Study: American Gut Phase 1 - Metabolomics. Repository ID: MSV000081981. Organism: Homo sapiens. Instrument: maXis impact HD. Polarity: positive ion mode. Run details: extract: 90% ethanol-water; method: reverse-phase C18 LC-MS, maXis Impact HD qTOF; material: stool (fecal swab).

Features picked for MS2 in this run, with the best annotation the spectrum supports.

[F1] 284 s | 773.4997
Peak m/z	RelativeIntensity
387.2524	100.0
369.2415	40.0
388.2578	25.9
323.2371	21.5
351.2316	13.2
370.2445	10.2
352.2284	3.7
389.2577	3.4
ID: Ion formula C48H69O8+; adduct and structure open. Likely class: Steroids and steroid derivatives. Estimated probability 0.93.
Peak formulas, by exact mass: m/z 323.2371 C23H31O+ | m/z 351.2316 C24H31O2+ | m/z 369.2415 C24H33O3+ | m/z 387.2524 C24H35O4+

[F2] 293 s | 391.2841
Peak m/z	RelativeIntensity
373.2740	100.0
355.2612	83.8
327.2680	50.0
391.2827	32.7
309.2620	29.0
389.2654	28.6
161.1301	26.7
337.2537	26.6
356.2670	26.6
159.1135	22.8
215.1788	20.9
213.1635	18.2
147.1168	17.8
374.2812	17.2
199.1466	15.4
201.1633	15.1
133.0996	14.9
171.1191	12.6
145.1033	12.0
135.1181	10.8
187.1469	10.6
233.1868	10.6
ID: Likely formula C24H38O4 ([M+H]+, ion C24H39O4+). Likely class: Steroids and steroid derivatives. Estimated probability 0.90.
Structure candidates for C24H38O4 [M+H]+, most likely first: 0.20 12-Ketolithocholic acid, CC(CCC(=O)O)C1CCC2C3CCC4CC(O)CCC4(C)C3CC(=O)C12C | 0.06 3beta-Hydroxy-11-oxo-5beta-cholan-24-oic Acid, CC(CCC(=O)O)C1CCC2C3CCC4CC(O)CCC4(C)C3C(=O)CC12C | 0.06 3a,7k-chenodeoxy-cholic-acid, CC(CCC(=O)O)C1CCC2C3C(=O)CC4CC(O)CCC4(C)C3CCC12C | 0.03 7beta-Hydroxy-12-oxo-5beta-cholan-24-oic Acid, CC(CCC(=O)O)C1CCC2C3C(O)CC4CCCCC4(C)C3CC(=O)C12C | 0.65 other
Peak formulas, by exact mass: m/z 147.1168 C11H15+ | m/z 187.1469 C14H19+ | m/z 199.1466 C15H19+ | m/z 201.1633 C15H21+ | m/z 213.1635 C16H21+ | m/z 215.1788 C16H23+ | m/z 327.2680 C23H35O+ (loss of CH2O2 + H2O) | m/z 355.2612 C24H35O2+ (loss of 2 H2O) | m/z 373.2740 C24H37O3+ (loss of H2O) | m/z 374.2812 C24H38O3+• | m/z 391.2827 C24H39O4+ (precursor)

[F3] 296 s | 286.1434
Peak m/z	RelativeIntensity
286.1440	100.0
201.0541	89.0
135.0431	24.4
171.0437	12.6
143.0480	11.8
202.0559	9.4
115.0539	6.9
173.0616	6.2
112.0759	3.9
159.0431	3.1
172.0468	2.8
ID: Putatively Piperine (C17H19NO3, [M+H]+): O=C(C=CC=Cc1ccc2c(c1)OCO2)N1CCCCC1.
Peak formulas, by exact mass: m/z 112.0759 C6H10NO+ | m/z 115.0539 C9H7+ | m/z 135.0431 C8H7O2+ | m/z 143.0480 C10H7O+ | m/z 159.0431 C10H7O2+ | m/z 171.0437 C11H7O2+ | m/z 201.0541 C12H9O3+ (loss of C5H11N) | m/z 286.1440 C17H20NO3+ (precursor)

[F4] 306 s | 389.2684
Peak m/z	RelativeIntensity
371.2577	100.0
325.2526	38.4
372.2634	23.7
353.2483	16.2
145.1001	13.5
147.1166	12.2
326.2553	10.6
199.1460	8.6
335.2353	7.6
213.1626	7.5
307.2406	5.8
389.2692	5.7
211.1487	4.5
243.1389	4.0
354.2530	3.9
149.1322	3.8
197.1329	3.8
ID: Ion formula C24H37O4+; adduct and structure open. Likely class: Steroids and steroid derivatives. Estimated probability 1.00.
Peak formulas, by exact mass: m/z 145.1001 C11H13+ | m/z 147.1166 C11H15+ | m/z 213.1626 C16H21+ | m/z 307.2406 C23H31+ (loss of CH6O4) | m/z 325.2526 C23H33O+ (loss of CH2O2 + H2O) | m/z 335.2353 C24H31O+ (loss of 3 H2O) | m/z 353.2483 C24H33O2+ (loss of 2 H2O) | m/z 371.2577 C24H35O3+ (loss of H2O) | m/z 389.2692 C24H37O4+ (precursor)

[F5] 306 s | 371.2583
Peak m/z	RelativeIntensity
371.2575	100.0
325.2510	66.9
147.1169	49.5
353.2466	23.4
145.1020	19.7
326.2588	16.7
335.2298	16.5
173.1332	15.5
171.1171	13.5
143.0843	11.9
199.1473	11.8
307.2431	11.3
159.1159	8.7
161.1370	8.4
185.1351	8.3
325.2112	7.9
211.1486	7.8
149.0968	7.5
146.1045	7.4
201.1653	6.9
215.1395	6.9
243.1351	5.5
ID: Ion formula C24H35O3+; adduct and structure open. May be an in-source fragment. Estimated probability 1.00.
Peak formulas, by exact mass: m/z 143.0843 C11H11+ | m/z 147.1169 C11H15+ | m/z 159.1159 C12H15+ | m/z 171.1171 C13H15+ | m/z 199.1473 C15H19+ | m/z 211.1486 C16H19+ | m/z 325.2510 C23H33O+ (loss of CH2O2) | m/z 326.2588 C23H34O+• | m/z 353.2466 C24H33O2+ (loss of H2O) | m/z 371.2575 C24H35O3+ (precursor)

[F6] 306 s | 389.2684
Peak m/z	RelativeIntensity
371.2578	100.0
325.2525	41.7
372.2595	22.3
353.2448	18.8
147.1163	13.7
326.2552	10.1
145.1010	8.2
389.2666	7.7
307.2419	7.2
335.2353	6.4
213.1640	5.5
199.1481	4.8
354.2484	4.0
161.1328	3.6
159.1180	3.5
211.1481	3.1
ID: Ion formula C24H37O4+; adduct and structure open. Likely class: Steroids and steroid derivatives. Estimated probability 1.00.
Peak formulas, by exact mass: m/z 145.1010 C11H13+ | m/z 147.1163 C11H15+ | m/z 199.1481 C15H19+ | m/z 213.1640 C16H21+ | m/z 307.2419 C23H31+ (loss of CH6O4) | m/z 325.2525 C23H33O+ (loss of CH2O2 + H2O) | m/z 335.2353 C24H31O+ (loss of 3 H2O) | m/z 353.2448 C24H33O2+ (loss of 2 H2O) | m/z 371.2578 C24H35O3+ (loss of H2O) | m/z 389.2666 C24H37O4+ (precursor)

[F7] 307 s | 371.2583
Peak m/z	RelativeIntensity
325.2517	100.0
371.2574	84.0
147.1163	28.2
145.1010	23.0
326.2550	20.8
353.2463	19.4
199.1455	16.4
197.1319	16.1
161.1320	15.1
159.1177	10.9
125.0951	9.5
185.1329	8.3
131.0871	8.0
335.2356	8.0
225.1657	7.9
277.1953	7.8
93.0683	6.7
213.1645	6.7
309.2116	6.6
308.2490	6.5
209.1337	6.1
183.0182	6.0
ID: Ion formula C24H35O3+; adduct and structure open. Likely class: Steroids and steroid derivatives. May be an in-source fragment. Estimated probability 1.00.
Peak formulas, by exact mass: m/z 125.0951 C8H13O+ | m/z 145.1010 C11H13+ | m/z 147.1163 C11H15+ | m/z 161.1320 C12H17+ | m/z 197.1319 C15H17+ | m/z 277.1953 C21H25+ (loss of C3H10O3) | m/z 325.2517 C23H33O+ (loss of CH2O2) | m/z 335.2356 C24H31O+ (loss of 2 H2O) | m/z 353.2463 C24H33O2+ (loss of H2O) | m/z 371.2574 C24H35O3+ (precursor)

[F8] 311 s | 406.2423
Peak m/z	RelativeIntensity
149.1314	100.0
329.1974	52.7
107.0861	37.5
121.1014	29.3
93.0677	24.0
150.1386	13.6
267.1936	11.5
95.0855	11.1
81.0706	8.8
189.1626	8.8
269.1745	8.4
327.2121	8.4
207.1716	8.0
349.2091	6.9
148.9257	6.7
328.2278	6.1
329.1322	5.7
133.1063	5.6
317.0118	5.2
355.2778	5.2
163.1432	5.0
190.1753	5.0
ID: Likely formula C19H32O8 ([M+NH4]+, ion C19H36NO8+). Likely class: Carboxylic acids and derivatives. Estimated probability 0.94.
Peak formulas, by exact mass: m/z 81.0706 C6H9+ | m/z 95.0855 C7H11+ | m/z 107.0861 C8H11+ | m/z 121.1014 C9H13+ | m/z 149.1314 C11H17+ | m/z 189.1626 C14H21+ | m/z 267.1936 C16H27O3+ | m/z 269.1745 C15H25O4+

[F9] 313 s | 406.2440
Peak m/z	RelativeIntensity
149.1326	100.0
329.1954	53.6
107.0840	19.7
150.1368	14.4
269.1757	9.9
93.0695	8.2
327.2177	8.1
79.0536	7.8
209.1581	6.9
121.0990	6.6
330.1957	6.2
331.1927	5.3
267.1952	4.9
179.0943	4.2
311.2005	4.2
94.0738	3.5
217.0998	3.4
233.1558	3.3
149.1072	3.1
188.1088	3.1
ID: Likely formula C19H32O8 ([M+NH4]+, ion C19H36NO8+). Likely class: Carboxylic acids and derivatives. Estimated probability 0.97.
Peak formulas, by exact mass: m/z 79.0536 C6H7+ | m/z 93.0695 C7H9+ | m/z 149.1326 C11H17+ | m/z 267.1952 C16H27O3+ | m/z 329.1954 C17H29O6+ (loss of C2H7NO2)

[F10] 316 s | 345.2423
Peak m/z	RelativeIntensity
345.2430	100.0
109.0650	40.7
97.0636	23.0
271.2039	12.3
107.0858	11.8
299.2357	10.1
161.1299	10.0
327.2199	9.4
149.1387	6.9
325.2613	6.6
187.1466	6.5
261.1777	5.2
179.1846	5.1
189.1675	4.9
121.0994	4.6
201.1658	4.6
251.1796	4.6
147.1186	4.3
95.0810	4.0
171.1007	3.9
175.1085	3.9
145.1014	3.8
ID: Ion formula C22H33O3+; adduct and structure open. Estimated probability 1.00.
Structure candidates for C22H32O3 [M+H]+, most likely first: 0.31 Testosterone propionate, CCC(=O)OC1CCC2C3CCC4=CC(=O)CCC4(C)C3CCC12C | 0.11 3-oxo-23,24-bisnor-4-cholenoate, CC(C(=O)O)C1CCC2C3CCC4=CC(=O)CCC4(C)C3CCC12C | 0.05 CC12CCC(=O)C=C1CCC1(C)C2CCC2(C)C(C(=O)CO)CCC21 | 0.03 CCOC(=O)C1CCC2C3CCC4=CC(=O)CCC4(C)C3CCC12C | 0.50 other
Peak formulas, by exact mass: m/z 97.0636 C6H9O+ | m/z 107.0858 C8H11+ | m/z 109.0650 C7H9O+ | m/z 145.1014 C11H13+ | m/z 171.1007 C9H15O3+ | m/z 187.1466 C14H19+ | m/z 251.1796 C19H23+ (loss of C3H10O3) | m/z 271.2039 C19H27O+ (loss of C3H6O2) | m/z 299.2357 C21H31O+ (loss of CH2O2) | m/z 345.2430 C22H33O3+ (precursor)

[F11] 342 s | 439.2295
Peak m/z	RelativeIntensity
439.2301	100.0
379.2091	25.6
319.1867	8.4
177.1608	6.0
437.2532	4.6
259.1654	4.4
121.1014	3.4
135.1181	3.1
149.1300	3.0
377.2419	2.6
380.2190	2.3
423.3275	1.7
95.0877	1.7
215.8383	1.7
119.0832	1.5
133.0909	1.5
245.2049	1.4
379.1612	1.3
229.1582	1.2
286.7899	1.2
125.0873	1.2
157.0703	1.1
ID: Likely formula C21H36O8 ([M+Na]+, ion C21H36NaO8+). Likely class: Carboxylic acids and derivatives. Estimated probability 0.93.
Peak formulas, by exact mass: m/z 121.1014 C9H13+ | m/z 229.1582 C16H21O+ | m/z 259.1654 C15H24NaO2+ | m/z 319.1867 C17H28NaO4+ | m/z 439.2301 C21H36NaO8+ (precursor)

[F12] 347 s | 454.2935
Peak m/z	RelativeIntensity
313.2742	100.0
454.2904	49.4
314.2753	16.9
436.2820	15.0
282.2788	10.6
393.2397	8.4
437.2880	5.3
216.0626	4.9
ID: lysophosphatidylethanolamine; LPE 16:0; C21H44NO7P; [M+H]+. The spectrum gives chain length, not branching or attachment site.
Peak formulas, by exact mass: m/z 216.0626 C5H15NO6P+ | m/z 282.2788 C18H36NO+ | m/z 313.2742 C19H37O3+ | m/z 393.2397 C19H38O6P+ (loss of C2H7NO) | m/z 436.2820 C21H43NO6P+ (loss of H2O) | m/z 454.2904 C21H45NO7P+ (precursor)

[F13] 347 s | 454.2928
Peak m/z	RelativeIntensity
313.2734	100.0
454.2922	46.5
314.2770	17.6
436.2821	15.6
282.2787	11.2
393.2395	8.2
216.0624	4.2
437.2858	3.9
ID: LPE 16:0, C21H44NO7P, [M+H]+; lysophosphatidylethanolamine by its class-specific fragments. The spectrum gives chain length, not branching or attachment site.
Peak formulas, by exact mass: m/z 216.0624 C5H15NO6P+ | m/z 282.2787 C18H36NO+ | m/z 313.2734 C19H37O3+ | m/z 393.2395 C19H38O6P+ (loss of C2H7NO) | m/z 436.2821 C21H43NO6P+ (loss of H2O) | m/z 454.2922 C21H45NO7P+ (precursor)

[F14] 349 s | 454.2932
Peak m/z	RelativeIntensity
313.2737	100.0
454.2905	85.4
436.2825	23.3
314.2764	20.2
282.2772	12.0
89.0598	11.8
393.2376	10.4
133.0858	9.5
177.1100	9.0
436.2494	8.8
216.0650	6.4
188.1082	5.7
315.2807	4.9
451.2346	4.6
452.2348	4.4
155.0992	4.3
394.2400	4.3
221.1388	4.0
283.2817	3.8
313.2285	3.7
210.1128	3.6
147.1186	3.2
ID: LPE 16:0, C21H44NO7P, [M+H]+; lysophosphatidylethanolamine by its class-specific fragments.
Peak formulas, by exact mass: m/z 89.0598 C4H9O2+ | m/z 133.0858 C6H13O3+ | m/z 282.2772 C18H36NO+ | m/z 313.2737 C19H37O3+ | m/z 393.2376 C19H38O6P+ (loss of C2H7NO) | m/z 436.2825 C21H43NO6P+ (loss of H2O) | m/z 454.2905 C21H45NO7P+ (precursor)

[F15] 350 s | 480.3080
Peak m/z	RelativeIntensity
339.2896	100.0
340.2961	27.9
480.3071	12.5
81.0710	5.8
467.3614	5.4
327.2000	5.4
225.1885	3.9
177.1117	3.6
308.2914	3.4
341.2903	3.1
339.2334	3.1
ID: [M+H]+ of LPE 18:1, C23H46NO7P (rule-based lipid annotation).
Peak formulas, by exact mass: m/z 339.2896 C21H39O3+ | m/z 480.3071 C23H47NO7P+ (precursor)

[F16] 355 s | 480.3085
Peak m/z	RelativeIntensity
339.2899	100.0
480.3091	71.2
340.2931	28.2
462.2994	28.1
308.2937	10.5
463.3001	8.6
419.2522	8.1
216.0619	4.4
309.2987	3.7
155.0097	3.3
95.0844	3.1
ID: Level 3: LPE 18:1 | C23H46NO7P | [M+H]+.
Peak formulas, by exact mass: m/z 216.0619 C5H15NO6P+ | m/z 308.2937 C20H38NO+ | m/z 339.2899 C21H39O3+ | m/z 419.2522 C21H40O6P+ (loss of C2H7NO) | m/z 480.3091 C23H47NO7P+ (precursor)

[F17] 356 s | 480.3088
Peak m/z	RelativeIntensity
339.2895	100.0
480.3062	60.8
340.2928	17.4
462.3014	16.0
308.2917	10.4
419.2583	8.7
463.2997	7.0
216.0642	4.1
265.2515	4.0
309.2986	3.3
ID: Lipid: LPE 18:1 (C23H46NO7P, [M+H]+).
Peak formulas, by exact mass: m/z 308.2917 C20H38NO+ | m/z 339.2895 C21H39O3+ | m/z 480.3062 C23H47NO7P+ (precursor)

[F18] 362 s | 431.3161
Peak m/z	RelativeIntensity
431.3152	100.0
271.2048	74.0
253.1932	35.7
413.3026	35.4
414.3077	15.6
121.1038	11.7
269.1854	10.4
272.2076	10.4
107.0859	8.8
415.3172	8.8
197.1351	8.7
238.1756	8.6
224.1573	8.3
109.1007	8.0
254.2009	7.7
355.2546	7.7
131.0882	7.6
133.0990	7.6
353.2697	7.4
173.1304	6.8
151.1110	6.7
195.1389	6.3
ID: Ion formula C27H43O4+; adduct and structure open. Estimated probability 0.99.
Peak formulas, by exact mass: m/z 107.0859 C8H11+ | m/z 109.1007 C8H13+ | m/z 151.1110 C10H15O+ | m/z 253.1932 C19H25+ | m/z 254.2009 C19H26+• | m/z 271.2048 C19H27O+ | m/z 413.3026 C27H41O3+ (loss of H2O) | m/z 431.3152 C27H43O4+ (precursor)

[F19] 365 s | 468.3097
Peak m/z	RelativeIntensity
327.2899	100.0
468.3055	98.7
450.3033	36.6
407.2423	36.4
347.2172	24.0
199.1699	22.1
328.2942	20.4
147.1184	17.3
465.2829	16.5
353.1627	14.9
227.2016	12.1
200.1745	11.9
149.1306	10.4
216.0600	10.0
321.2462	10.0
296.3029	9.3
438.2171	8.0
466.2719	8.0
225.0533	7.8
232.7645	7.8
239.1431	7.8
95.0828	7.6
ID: Fragments are those of a lysophosphatidylethanolamine. Mass fits LPE 17:0, C22H46NO7P, as [M+H]+.
Peak formulas, by exact mass: m/z 239.1431 C17H19O+ | m/z 327.2899 C20H39O3+ | m/z 468.3055 C22H47NO7P+ (precursor)

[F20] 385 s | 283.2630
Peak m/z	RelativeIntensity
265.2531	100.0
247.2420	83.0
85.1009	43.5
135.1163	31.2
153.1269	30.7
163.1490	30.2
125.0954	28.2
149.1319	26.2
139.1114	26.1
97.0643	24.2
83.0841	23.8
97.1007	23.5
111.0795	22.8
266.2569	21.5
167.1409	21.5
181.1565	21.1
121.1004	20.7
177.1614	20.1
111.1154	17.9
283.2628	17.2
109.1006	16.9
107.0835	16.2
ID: Ion formula C18H35O2+; adduct and structure open. Estimated probability 1.00.
Peak formulas, by exact mass: m/z 85.1009 C6H13+ | m/z 97.0643 C6H9O+ | m/z 97.1007 C7H13+ | m/z 109.1006 C8H13+ | m/z 111.0795 C7H11O+ | m/z 111.1154 C8H15+ | m/z 121.1004 C9H13+ | m/z 125.0954 C8H13O+ | m/z 135.1163 C10H15+ | m/z 139.1114 C9H15O+ | m/z 149.1319 C11H17+ | m/z 153.1269 C10H17O+ | m/z 247.2420 C18H31+ (loss of 2 H2O) | m/z 265.2531 C18H33O+ (loss of H2O) | m/z 283.2628 C18H35O2+ (precursor)

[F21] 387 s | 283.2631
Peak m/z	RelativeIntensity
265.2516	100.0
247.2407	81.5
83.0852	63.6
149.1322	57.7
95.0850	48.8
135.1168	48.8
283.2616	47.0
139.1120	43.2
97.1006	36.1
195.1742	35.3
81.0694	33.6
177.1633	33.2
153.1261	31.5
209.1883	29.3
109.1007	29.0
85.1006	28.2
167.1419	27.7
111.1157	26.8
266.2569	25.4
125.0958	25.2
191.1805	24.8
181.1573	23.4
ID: Ion formula C18H35O2+; adduct and structure open. Estimated probability 1.00.
Peak formulas, by exact mass: m/z 81.0694 C6H9+ | m/z 83.0852 C6H11+ | m/z 85.1006 C6H13+ | m/z 95.0850 C7H11+ | m/z 97.1006 C7H13+ | m/z 109.1007 C8H13+ | m/z 111.1157 C8H15+ | m/z 125.0958 C8H13O+ | m/z 135.1168 C10H15+ | m/z 139.1120 C9H15O+ | m/z 149.1322 C11H17+ | m/z 153.1261 C10H17O+ | m/z 167.1419 C11H19O+ | m/z 181.1573 C12H21O+ | m/z 195.1742 C13H23O+ (loss of C5H12O) | m/z 209.1883 C14H25O+ (loss of C4H10O) | m/z 247.2407 C18H31+ (loss of 2 H2O) | m/z 265.2516 C18H33O+ (loss of H2O) | m/z 283.2616 C18H35O2+ (precursor)

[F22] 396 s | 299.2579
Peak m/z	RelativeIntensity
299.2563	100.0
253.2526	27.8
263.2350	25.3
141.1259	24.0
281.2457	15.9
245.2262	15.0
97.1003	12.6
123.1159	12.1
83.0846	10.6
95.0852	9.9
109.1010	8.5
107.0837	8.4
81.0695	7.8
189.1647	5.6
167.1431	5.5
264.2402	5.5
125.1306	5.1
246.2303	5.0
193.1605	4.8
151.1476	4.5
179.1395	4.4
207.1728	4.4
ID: Ion formula C18H35O3+; adduct and structure open. Estimated probability 1.00.
Peak formulas, by exact mass: m/z 81.0695 C6H9+ | m/z 83.0846 C6H11+ | m/z 95.0852 C7H11+ | m/z 97.1003 C7H13+ | m/z 109.1010 C8H13+ | m/z 123.1159 C9H15+ | m/z 141.1259 C9H17O+ | m/z 151.1476 C11H19+ | m/z 167.1431 C11H19O+ | m/z 245.2262 C18H29+ (loss of 3 H2O) | m/z 253.2526 C17H33O+ (loss of CH2O2) | m/z 263.2350 C18H31O+ (loss of 2 H2O) | m/z 281.2457 C18H33O2+ (loss of H2O) | m/z 299.2563 C18H35O3+ (precursor)

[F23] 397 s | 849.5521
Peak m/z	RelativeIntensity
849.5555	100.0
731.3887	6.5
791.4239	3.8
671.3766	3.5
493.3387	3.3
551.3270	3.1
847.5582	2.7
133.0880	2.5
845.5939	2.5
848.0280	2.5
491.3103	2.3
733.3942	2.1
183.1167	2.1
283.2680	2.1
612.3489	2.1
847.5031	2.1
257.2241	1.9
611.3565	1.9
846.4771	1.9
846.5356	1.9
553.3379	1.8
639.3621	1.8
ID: No annotation.

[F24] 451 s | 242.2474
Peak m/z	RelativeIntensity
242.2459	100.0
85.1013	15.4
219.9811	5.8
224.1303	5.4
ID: Ion formula C15H32NO+; adduct and structure open. Estimated probability 0.95.
Peak formulas, by exact mass: m/z 85.1013 C6H13+ | m/z 242.2459 C15H32NO+ (precursor)

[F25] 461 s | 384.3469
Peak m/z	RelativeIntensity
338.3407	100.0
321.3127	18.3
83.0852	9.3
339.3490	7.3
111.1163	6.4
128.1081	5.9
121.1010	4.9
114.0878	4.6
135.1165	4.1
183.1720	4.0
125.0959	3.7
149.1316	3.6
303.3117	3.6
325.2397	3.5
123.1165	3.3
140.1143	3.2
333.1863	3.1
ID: Ion formula C23H46NO3+; adduct and structure open. Estimated probability 1.00.
Peak formulas, by exact mass: m/z 83.0852 C6H11+ | m/z 111.1163 C8H15+ | m/z 121.1010 C9H13+ | m/z 135.1165 C10H15+ | m/z 321.3127 C22H41O+ (loss of CH5NO2) | m/z 338.3407 C22H44NO+ (loss of CH2O2)

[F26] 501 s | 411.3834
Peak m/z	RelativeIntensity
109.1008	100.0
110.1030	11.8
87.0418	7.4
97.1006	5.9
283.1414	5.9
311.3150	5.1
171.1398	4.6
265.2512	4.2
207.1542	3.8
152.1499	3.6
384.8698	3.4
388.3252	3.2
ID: Ion formula C26H51O3+; adduct and structure open. Estimated probability 0.96.
Structure candidates for C26H50O3 [M+H]+, most likely first: 0.12 4-(oxolan-2-yl)butan-2-yl octadecanoate, CCCCCCCCCCCCCCCCCC(=O)OC(C)CCC1CCCO1 | 0.04 octyl (Z,12R)-12-hydroxyoctadec-9-enoate, CCCCCCCCOC(=O)CCCCCCCC=CCC(O)CCCCCC | 0.84 other
Peak formulas, by exact mass: m/z 97.1006 C7H13+ | m/z 109.1008 C8H13+ | m/z 265.2512 C18H33O+
